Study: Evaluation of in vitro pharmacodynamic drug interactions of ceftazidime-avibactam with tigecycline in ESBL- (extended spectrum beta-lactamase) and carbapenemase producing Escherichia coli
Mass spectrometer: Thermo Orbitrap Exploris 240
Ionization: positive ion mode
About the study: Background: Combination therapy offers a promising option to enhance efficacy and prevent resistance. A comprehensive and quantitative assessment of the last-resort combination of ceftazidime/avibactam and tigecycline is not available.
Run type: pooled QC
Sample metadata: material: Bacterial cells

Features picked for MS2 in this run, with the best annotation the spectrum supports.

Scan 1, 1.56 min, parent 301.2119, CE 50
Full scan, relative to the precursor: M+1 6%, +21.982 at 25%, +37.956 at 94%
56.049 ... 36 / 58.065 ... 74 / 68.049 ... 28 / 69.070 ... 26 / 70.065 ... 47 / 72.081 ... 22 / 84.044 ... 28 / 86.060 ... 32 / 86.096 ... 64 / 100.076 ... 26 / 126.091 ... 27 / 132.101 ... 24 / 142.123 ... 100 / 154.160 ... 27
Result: C15H29N2O4+; most likely C15H28N2O4 as [M+H]+. No structure assigned. Likely class: Carboxylic acids and derivatives. Estimated probability 0.94.
Peak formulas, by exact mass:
  56.049 C3H6N+
  58.065 C3H8N+
  68.049 C4H6N+
  69.070 C5H9+
  70.065 C4H8N+
  72.081 C4H10N+
  84.044 C4H6NO+
  86.060 C4H8NO+
  86.096 C5H12N+
  100.076 C5H10NO+
  126.091 C7H12NO+
  132.101 C6H14NO2+
  142.123 C8H16NO+
  154.160 C10H20N+

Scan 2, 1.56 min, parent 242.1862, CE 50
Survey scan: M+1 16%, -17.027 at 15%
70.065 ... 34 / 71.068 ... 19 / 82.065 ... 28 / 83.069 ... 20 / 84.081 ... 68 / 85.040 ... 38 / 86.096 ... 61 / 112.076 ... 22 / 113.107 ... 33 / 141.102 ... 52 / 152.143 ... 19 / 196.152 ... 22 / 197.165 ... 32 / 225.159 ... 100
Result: C12H24N3O2+; most likely C12H23N3O2 as [M+H]+. No structure assigned. Estimated probability 0.72.
Possible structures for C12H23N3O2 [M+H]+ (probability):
  3-(4-aminobutyl)-6-(2-methylpropyl)piperazine-2,5-dione, CC(C)CC1NC(=O)C(CCCCN)NC1=O: 34%
  3-(4-aminobutyl)-6-[(2S)-butan-2-yl]piperazine-2,5-dione, CCC(C)C1NC(=O)C(CCCCN)NC1=O (in silico): 12%
  something else: 54%
Peak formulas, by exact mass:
  70.065 C4H8N+
  82.065 C5H8N+
  84.081 C5H10N+
  85.040 C3H5N2O+
  86.096 C5H12N+
  112.076 C6H10NO+
  113.107 C6H13N2+
  141.102 C7H13N2O+
  152.143 C10H18N+ loss of C2H6N2O2
  197.165 C11H21N2O+ loss of CH3NO
  225.159 C12H21N2O2+ loss of NH3

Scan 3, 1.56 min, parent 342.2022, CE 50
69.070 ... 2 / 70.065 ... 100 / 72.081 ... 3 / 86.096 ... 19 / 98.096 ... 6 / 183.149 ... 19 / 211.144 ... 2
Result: C16H28N3O5+; most likely C16H27N3O5 as [M+H]+. No structure assigned. Estimated probability 0.98.
Peak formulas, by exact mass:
  70.065 C4H8N+
  86.096 C5H12N+
  98.096 C6H12N+
  183.149 C10H19N2O+

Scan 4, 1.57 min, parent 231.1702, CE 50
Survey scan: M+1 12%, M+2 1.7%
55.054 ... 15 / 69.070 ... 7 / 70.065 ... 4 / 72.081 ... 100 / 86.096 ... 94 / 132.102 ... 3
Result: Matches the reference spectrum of ValylIsoleucine. Formula C11H22N2O3, ion [M+H]+, structure CCC(C)C(NC(=O)C(N)C(C)C)C(=O)O. Alternative with the same formula: Leucylvaline (CC(C)CC(N)C(=O)NC(C(=O)O)C(C)C).
Peak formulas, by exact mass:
  55.054 C4H7+
  70.065 C4H8N+
  72.081 C4H10N+
  86.096 C5H12N+
  132.102 C6H14NO2+ loss of C5H9NO

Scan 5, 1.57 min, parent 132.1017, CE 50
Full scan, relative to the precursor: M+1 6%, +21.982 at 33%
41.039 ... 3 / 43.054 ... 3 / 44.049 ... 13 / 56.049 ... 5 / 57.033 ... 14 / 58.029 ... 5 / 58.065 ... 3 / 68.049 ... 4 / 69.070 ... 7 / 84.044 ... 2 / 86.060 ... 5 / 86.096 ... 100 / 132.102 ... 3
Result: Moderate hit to Leucine, CC(C)CC(N)C(=O)O; C6H13NO2 as [M+H]+. The formula is firmer than the structure. Could also be Norleucine (CCCCC(N)C(=O)O). Belongs to Organic acids and derivatives / Carboxylic acids and derivatives. Possibly an in-source product of 1.
Peak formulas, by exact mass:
  41.039 C3H5+ loss of C3H9NO2
  43.054 C3H7+ loss of C3H7NO2
  44.049 C2H6N+ loss of C4H8O2
  69.070 C5H9+ loss of CH5NO2
  86.096 C5H12N+ loss of CH2O2
  132.102 precursor

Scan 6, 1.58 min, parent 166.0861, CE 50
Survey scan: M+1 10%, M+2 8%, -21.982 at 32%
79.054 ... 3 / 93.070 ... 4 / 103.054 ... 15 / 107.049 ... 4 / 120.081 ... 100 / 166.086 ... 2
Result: [M+H]+, C9H11NO2, C(=O)(O)C(N)Cc1ccccc1, Phenylalanine [level 2].
Peak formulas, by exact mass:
  79.054 C6H7+ loss of C3H5NO2
  93.070 C7H9+ loss of C2H3NO2
  103.054 C8H7+ loss of CH5NO2
  107.049 C7H7O+ loss of C2H5NO
  120.081 C8H10N+ loss of CH2O2
  166.086 precursor

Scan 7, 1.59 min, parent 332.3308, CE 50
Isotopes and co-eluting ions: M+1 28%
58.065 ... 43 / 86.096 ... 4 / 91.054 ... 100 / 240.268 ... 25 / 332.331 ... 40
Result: Composition C23H42N+; not identified further. Likely class: Benzene and substituted derivatives. Estimated probability 1.00.
Peak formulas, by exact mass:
  58.065 C3H8N+
  91.054 C7H7+
  240.268 C16H34N+ loss of C7H8
  332.331 precursor

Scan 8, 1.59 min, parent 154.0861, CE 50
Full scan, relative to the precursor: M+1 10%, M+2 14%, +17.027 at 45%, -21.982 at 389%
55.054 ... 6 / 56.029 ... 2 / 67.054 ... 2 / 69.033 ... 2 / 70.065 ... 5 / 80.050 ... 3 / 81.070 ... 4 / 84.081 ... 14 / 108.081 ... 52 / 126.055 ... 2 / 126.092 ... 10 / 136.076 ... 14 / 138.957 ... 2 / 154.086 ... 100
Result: Composition C8H12NO2+; not identified further. Estimated probability 1.00.
Peak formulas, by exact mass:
  55.054 C4H7+ loss of C4H5NO2
  70.065 C4H8N+ loss of C4H4O2
  80.050 C5H6N+ loss of C3H6O2
  81.070 C6H9+ loss of C2H3NO2
  84.081 C5H10N+ loss of C3H2O2
  108.081 C7H10N+ loss of CH2O2
  126.055 C6H8NO2+ loss of C2H4
  126.092 C7H12NO+ loss of CO
  136.076 C8H10NO+ loss of H2O
  154.086 precursor

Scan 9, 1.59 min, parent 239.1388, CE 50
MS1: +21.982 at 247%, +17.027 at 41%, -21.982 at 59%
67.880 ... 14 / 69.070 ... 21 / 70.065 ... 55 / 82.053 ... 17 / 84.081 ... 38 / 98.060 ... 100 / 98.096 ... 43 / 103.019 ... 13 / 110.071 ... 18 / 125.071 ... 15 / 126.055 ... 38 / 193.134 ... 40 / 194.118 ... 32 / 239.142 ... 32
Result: Composition C12H19N2O3+; not identified further. Estimated probability 0.94.
Peak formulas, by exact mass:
  69.070 C5H9+
  70.065 C4H8N+
  84.081 C5H10N+
  98.060 C5H8NO+
  98.096 C6H12N+
  125.071 C6H9N2O+
  126.055 C6H8NO2+
  193.134 C11H17N2O+ loss of CH2O2
  194.118 C11H16NO2+ loss of CH3NO

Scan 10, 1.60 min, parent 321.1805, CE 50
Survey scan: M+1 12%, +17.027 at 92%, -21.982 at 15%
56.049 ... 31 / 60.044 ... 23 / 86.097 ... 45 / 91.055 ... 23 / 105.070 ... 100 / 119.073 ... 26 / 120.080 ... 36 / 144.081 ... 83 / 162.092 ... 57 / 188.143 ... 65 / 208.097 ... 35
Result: Ion formula probably C17H25N2O4+. Likely class: Carboxylic acids and derivatives. Estimated probability 0.85.
Peak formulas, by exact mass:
  56.049 C3H6N+
  60.044 C2H6NO+
  86.097 C5H12N+
  91.055 C7H7+
  105.070 C8H9+
  119.073 C8H9N+•
  120.080 C8H10N+
  144.081 C10H10N+
  162.092 C10H12NO+
  188.143 C13H18N+
  208.097 C11H14NO3+

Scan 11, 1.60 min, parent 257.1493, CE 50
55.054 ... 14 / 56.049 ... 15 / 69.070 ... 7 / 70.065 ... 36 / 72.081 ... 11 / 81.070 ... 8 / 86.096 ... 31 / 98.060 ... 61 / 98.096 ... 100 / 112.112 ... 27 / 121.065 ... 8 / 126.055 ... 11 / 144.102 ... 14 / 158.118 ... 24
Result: Composition C12H21N2O4+; not identified further. Estimated probability 0.97.
Peak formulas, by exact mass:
  55.054 C4H7+
  56.049 C3H6N+
  69.070 C5H9+
  70.065 C4H8N+
  72.081 C4H10N+
  81.070 C6H9+
  86.096 C5H12N+
  98.060 C5H8NO+
  98.096 C6H12N+
  112.112 C7H14N+
  121.065 C8H9O+
  126.055 C6H8NO2+
  144.102 C7H14NO2+
  158.118 C8H16NO2+ loss of C4H5NO2

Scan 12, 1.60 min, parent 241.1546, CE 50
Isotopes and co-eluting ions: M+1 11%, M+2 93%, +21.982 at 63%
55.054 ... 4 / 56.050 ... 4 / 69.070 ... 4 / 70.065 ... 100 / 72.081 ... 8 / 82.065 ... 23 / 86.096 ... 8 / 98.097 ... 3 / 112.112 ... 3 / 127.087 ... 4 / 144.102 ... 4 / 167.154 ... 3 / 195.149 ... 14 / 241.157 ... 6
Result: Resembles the [M+H]+ spectrum of Pro-ile (CCC(C)C(NC(=O)C1CCCN1)C(=O)O, m/z 229.1547); the precursor differs by +C. Likely C12H20N2O3, observed as [M+H]+. The link is tentative.
Peak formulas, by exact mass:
  55.054 C4H7+
  69.070 C5H9+
  70.065 C4H8N+
  72.081 C4H10N+
  82.065 C5H8N+
  86.096 C5H12N+
  98.097 C6H12N+
  144.102 C7H14NO2+ loss of C5H7NO
  195.149 C11H19N2O+ loss of CH2O2
